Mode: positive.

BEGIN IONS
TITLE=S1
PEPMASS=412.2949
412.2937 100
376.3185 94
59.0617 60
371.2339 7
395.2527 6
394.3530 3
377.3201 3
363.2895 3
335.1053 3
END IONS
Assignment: Unassigned. Observed at 2.5 min.

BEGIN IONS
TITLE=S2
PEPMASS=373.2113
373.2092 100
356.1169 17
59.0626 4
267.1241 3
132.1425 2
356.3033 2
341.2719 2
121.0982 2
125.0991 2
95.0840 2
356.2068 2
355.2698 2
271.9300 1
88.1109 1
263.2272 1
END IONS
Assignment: No confident match or formula. Observed at 1.7 min.

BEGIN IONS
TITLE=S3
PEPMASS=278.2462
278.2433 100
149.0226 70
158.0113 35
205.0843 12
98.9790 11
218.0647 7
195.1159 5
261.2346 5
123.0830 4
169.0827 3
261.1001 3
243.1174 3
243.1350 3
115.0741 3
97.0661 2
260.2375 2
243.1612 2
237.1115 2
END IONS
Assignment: No annotation. Observed at 2.5 min.

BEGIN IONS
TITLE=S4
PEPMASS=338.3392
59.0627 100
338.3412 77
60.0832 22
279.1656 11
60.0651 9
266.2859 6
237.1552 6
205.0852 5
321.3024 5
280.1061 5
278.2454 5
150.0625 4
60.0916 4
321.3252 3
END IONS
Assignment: Unknown. Observed at 2.4 min.

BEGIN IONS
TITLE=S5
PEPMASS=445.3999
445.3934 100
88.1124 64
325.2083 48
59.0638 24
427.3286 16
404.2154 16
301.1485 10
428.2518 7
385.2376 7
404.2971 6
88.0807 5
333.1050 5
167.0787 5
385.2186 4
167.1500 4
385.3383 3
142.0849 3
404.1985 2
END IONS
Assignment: Unassigned. Observed at 2.4 min.

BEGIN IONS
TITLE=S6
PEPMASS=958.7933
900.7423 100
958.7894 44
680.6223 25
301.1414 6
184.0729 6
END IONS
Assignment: Not annotated. Observed at 9.3 min.

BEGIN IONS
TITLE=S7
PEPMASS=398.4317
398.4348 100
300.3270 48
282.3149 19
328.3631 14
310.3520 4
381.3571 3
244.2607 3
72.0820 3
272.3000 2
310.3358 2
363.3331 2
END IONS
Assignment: Unknown. Observed at 9.2 min.

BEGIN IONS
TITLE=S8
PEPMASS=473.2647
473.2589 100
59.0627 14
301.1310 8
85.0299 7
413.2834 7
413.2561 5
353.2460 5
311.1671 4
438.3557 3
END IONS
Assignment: Not annotated. Observed at 2.5 min.

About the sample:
Species: Mus musculus
Study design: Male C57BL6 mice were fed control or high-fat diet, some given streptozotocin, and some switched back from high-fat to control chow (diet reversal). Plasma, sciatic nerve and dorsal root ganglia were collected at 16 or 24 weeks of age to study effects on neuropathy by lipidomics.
Time: 24 weeks of age
Material: dorsal root ganglia
Strain: C57BL/6
Treatment: control diet
Title: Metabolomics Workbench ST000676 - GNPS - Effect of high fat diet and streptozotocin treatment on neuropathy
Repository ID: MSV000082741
